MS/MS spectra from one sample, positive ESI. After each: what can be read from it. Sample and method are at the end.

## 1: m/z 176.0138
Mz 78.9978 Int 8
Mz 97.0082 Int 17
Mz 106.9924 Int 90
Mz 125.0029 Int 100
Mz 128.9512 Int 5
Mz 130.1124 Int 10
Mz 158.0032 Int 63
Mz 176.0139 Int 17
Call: Unassigned. Eluted at 520 s.

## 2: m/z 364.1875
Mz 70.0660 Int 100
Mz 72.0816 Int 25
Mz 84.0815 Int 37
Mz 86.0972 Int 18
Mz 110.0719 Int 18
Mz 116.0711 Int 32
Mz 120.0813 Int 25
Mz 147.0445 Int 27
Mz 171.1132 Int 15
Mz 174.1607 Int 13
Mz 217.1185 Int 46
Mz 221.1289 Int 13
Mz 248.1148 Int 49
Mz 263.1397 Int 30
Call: Ion C18H26N3O5+, likely [M+H]+ of C18H25N3O5; structure open. Estimated probability 0.98. Eluted at 531 s.

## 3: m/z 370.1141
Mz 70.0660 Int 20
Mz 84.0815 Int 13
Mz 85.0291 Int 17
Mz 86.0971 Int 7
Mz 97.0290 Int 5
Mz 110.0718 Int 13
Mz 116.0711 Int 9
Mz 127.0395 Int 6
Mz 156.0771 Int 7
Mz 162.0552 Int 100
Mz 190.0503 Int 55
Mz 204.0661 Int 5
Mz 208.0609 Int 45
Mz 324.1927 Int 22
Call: Ion C16H20NO9+, likely [M+H]+ of C16H19NO9; structure open. Estimated probability 0.97. Eluted at 533 s.
Candidates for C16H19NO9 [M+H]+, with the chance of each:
- 0.19 7-hydroxy-2-oxindole-3-acetic acid beta-glucoside, O=C(O)CC1C(=O)Nc2c(OC3OC(CO)C(O)C(O)C3O)cccc21
- 0.81 not listed

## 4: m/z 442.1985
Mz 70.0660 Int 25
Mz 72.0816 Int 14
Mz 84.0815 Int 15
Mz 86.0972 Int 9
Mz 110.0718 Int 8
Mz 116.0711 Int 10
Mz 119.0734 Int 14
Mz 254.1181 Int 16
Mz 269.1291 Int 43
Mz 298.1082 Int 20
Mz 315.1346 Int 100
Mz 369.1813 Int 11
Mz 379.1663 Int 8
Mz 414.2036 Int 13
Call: Ion C23H28N3O6+, likely [M+H]+ of C23H27N3O6; structure open. Class: Carboxylic acids and derivatives. Estimated probability 0.98. Eluted at 522 s.
Candidates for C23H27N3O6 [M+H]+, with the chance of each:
- 0.17 CC(C)C1NC(=O)C(N)Cc2ccc(O)c(c2)Oc2ccc(cc2)CC(C(=O)O)NC1=O (in silico)
- 0.03 CCCC1NC(=O)C(N)Cc2ccc(O)c(c2)Oc2ccc(cc2)CC(C(=O)O)NC1=O (in silico)
- 0.80 not listed

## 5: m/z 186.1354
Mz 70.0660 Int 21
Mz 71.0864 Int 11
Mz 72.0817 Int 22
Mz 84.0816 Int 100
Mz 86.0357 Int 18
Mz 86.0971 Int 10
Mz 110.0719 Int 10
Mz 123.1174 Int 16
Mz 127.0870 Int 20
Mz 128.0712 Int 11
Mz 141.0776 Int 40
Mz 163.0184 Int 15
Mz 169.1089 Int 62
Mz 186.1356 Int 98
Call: Best ion formula, uncertain: C7H16N5O+. Estimated probability 0.57. Eluted at 532 s.

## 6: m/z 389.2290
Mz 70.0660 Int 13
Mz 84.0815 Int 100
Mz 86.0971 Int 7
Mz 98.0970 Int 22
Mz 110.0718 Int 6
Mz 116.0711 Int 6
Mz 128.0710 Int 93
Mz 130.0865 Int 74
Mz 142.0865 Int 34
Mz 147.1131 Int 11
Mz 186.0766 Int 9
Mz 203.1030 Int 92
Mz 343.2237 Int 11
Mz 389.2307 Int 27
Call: Ion C18H33N2O7+, likely [M+H]+ of C18H32N2O7; structure open. Class: Carboxylic acids and derivatives. Estimated probability 0.95. Eluted at 532 s.

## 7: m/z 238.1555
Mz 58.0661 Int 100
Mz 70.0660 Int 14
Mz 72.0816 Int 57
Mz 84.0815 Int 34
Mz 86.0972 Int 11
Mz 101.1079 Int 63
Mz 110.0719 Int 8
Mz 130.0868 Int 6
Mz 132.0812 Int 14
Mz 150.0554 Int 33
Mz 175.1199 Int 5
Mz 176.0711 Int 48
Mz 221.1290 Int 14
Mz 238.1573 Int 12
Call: Composition C12H20N3O2+; not identified further. Estimated probability 0.95. Eluted at 537 s.

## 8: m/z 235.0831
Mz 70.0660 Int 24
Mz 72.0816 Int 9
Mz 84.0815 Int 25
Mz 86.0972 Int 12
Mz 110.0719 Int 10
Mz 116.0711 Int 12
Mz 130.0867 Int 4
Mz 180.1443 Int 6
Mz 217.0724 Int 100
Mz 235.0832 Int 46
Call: Ion C10H11N4O3+, likely [M+H]+ of C10H10N4O3; structure open. Estimated probability 0.76. Eluted at 534 s.

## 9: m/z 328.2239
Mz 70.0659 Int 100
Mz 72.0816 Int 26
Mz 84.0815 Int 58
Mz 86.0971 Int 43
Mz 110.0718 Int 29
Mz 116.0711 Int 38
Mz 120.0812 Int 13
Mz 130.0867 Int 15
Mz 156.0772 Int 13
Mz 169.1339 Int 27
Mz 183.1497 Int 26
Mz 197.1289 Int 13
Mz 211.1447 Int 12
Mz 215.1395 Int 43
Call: Ion C16H30N3O4+, likely [M+H]+ of C16H29N3O4; structure open. Estimated probability 0.96. Eluted at 530 s.

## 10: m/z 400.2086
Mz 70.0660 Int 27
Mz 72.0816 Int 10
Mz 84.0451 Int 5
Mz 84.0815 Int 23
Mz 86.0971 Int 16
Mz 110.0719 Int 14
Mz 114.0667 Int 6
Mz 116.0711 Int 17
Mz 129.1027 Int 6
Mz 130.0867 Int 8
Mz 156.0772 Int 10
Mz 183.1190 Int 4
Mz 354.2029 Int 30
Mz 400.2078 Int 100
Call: Best ion formula, uncertain: C18H30N3O7+. This ion alone may not settle the call. Estimated probability 0.90. Eluted at 532 s.

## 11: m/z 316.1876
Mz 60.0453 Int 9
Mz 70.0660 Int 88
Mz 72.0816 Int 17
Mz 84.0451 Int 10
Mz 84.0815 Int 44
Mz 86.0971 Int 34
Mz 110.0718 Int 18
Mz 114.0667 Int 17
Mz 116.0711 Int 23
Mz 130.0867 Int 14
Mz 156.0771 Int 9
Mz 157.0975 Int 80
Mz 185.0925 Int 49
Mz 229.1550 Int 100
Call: Ion C14H26N3O5+, likely [M+H]+ of C14H25N3O5; structure open. Estimated probability 0.95. Eluted at 527 s.
Candidates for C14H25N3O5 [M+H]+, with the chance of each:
- 0.55 Ser-Pro-Ile, CCC(C)C(NC(=O)C1CCCN1C(=O)C(N)CO)C(=O)O
- 0.10 Ser-Pro-Leu, CC(C)CC(NC(=O)C1CCCN1C(=O)C(N)CO)C(=O)O
- 0.35 not listed

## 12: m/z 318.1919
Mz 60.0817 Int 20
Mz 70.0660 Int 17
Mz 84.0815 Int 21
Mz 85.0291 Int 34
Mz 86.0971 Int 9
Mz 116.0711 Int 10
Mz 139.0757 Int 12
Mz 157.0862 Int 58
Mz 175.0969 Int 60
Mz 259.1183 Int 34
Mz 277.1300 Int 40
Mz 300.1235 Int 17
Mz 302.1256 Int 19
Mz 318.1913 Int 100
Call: [M+H]+ of CAR 8:1;O2, C15H27NO6 (rule-based lipid annotation). Eluted at 521 s.

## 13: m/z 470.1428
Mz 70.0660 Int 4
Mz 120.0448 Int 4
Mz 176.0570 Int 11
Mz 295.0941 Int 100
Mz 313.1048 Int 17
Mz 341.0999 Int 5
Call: Ion C20H20N7O7+, likely [M+H]+ of C20H19N7O7; structure open. Class: Carboxylic acids and derivatives. Estimated probability 0.98. Eluted at 536 s.
Candidates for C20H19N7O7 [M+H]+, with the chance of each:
- 0.45 N=c1nc(O)c2nc(CN(C=O)c3ccc(C(=O)NC(CCC(=O)O)C(=O)O)cc3)cnc2[nH]1
- 0.55 not listed

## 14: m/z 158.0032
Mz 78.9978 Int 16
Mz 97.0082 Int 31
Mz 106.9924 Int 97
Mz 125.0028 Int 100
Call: No confident match or formula. Eluted at 522 s.

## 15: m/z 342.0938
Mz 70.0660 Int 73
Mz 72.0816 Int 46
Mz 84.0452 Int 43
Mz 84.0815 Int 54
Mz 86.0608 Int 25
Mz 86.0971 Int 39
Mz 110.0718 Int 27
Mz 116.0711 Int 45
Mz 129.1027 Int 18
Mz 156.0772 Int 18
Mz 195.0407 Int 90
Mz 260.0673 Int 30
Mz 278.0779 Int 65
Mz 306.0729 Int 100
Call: Best ion formula, uncertain: C13H16N3O8+. Estimated probability 0.63. Eluted at 536 s.

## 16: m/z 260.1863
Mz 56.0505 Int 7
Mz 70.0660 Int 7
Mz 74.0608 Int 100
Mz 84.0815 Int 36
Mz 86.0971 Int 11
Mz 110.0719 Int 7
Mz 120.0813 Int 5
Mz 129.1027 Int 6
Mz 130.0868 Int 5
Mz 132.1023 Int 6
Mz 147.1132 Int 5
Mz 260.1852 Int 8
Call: Composition C13H26NO4+; not identified further. Class: Carboxylic acids and derivatives. Estimated probability 1.00. Eluted at 530 s.

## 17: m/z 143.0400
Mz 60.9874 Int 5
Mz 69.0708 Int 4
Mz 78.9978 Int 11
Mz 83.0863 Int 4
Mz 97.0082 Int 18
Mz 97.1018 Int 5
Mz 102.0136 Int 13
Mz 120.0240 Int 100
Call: No annotation. Eluted at 529 s.

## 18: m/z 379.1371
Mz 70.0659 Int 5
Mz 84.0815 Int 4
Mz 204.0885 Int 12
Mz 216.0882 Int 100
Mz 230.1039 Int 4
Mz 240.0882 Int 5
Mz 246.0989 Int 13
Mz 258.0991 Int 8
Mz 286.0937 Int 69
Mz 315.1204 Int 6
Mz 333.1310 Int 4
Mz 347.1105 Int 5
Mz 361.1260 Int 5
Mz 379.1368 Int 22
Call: Ion C15H19N6O6+, likely [M+H]+ of C15H18N6O6; structure open. Estimated probability 0.91. Eluted at 531 s.
Candidates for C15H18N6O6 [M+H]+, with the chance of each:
- 0.22 COC(=O)NC(C(=O)O)C(O)Cc1c(C)nc2n(C)c3nc[nH]c3c(=O)n12 (in silico)
- 0.78 not listed

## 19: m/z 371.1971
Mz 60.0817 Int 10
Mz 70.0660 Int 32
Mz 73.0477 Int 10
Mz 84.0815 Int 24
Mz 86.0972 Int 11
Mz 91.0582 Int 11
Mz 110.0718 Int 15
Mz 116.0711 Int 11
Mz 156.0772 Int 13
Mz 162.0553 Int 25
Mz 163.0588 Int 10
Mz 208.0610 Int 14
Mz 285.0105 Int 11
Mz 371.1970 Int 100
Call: Ion C21H27N2O4+, likely [M]+ of C21H27N2O4; structure open. Estimated probability 0.76. Eluted at 536 s.
Candidates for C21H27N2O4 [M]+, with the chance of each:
- 0.19 C[N+](C)(C)C(Cc1ccccc1)C(=O)NC(Cc1ccc(O)cc1)C(=O)O (in silico)
- 0.81 not listed

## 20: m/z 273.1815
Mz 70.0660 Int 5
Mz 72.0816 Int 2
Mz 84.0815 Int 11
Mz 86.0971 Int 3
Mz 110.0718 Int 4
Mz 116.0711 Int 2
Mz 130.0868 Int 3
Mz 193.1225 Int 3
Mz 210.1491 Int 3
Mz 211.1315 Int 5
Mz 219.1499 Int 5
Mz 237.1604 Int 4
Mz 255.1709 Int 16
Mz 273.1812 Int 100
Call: Best ion formula, uncertain: C13H25N2O4+. Estimated probability 0.59. Eluted at 526 s.

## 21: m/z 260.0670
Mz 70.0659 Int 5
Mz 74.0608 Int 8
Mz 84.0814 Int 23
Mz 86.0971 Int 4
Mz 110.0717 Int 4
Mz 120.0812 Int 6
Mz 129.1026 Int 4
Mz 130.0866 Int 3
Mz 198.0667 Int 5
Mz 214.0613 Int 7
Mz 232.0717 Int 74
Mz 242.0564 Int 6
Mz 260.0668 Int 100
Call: Composition C12H10N3O4+; not identified further. Estimated probability 0.92. Eluted at 534 s.

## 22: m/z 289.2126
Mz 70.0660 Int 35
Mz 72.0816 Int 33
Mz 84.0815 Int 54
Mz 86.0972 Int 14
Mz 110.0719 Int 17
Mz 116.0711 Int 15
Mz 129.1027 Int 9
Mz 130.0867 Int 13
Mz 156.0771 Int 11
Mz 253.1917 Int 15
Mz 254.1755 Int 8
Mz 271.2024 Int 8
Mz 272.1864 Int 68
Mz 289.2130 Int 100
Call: Composition C14H29N2O4+; not identified further. Estimated probability 1.00. Eluted at 520 s.

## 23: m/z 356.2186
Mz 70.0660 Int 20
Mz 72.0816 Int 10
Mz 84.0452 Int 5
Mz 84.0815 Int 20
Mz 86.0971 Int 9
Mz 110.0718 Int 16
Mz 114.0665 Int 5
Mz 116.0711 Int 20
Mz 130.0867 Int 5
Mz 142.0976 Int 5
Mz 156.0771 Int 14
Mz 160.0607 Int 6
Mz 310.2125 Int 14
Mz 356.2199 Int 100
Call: Composition C17H30N3O5+; not identified further. This ion alone may not settle the call. Estimated probability 0.93. Eluted at 523 s.

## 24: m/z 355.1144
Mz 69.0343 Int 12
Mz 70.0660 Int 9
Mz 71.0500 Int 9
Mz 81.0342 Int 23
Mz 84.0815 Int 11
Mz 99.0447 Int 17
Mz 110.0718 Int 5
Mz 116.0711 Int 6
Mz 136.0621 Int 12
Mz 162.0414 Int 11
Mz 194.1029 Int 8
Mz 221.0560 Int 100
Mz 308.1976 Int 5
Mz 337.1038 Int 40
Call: Ion C15H19N2O8+, likely [M+H]+ of C15H18N2O8; structure open. Estimated probability 0.93. Eluted at 519 s.

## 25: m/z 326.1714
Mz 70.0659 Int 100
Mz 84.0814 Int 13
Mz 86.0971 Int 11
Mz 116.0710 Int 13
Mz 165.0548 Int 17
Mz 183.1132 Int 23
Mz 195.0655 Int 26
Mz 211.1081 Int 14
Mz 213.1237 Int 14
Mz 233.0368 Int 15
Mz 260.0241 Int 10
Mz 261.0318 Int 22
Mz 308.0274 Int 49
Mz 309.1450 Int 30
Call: Ion C15H24N3O5+, likely [M+H]+ of C15H23N3O5; structure open. Estimated probability 0.96. Eluted at 537 s.

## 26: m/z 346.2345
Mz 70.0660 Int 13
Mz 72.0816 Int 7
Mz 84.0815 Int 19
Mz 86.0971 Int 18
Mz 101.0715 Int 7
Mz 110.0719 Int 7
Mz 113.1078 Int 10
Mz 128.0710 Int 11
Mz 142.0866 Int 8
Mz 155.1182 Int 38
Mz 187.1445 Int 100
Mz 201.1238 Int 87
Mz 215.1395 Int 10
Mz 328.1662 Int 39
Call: Ion C16H32N3O5+, likely [M+H]+ of C16H31N3O5; structure open. Estimated probability 0.96. Eluted at 535 s.

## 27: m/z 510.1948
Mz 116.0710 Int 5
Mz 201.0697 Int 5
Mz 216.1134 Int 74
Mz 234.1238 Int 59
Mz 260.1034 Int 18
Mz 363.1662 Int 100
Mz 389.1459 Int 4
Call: Unknown. Eluted at 526 s.

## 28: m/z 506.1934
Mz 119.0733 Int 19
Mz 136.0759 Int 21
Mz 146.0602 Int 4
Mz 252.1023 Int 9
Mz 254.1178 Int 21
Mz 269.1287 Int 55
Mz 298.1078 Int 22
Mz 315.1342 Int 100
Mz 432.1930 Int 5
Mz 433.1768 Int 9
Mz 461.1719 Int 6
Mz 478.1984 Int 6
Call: Ion C27H28N3O7+, likely [M+H]+ of C27H27N3O7; structure open. Class: Carboxylic acids and derivatives. Estimated probability 0.94. Eluted at 534 s.

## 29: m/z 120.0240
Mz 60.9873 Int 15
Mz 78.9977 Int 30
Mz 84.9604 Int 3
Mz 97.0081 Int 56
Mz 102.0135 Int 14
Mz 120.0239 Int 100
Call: Unknown. Eluted at 521 s.

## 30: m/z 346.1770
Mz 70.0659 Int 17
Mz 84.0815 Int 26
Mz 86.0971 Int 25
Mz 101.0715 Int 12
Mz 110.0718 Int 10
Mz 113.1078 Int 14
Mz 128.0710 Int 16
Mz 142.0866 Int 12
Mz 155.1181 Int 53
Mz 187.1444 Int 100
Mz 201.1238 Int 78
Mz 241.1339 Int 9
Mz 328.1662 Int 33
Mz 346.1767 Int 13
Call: Ion C18H24N3O4+, likely [M+H]+ of C18H23N3O4; structure open. Estimated probability 0.85. Eluted at 535 s.
Candidates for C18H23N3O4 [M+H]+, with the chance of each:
- 0.13 CC(=O)NC(CCCCNCC(=O)c1c[nH]c2ccccc12)C(=O)O (in silico)
- 0.87 not listed

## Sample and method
Organism or sample type: Mus musculus
Instrument: Q-Exactive
Study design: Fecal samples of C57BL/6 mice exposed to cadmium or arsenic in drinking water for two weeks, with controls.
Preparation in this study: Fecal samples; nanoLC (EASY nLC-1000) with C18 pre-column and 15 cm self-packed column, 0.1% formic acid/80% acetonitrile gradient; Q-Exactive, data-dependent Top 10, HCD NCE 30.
Run details: time: 2 weeks exposure; method: nanoLC Q-Exactive positive DDA; strain: C57BL/6; material: feces; medium: drinking water
Project: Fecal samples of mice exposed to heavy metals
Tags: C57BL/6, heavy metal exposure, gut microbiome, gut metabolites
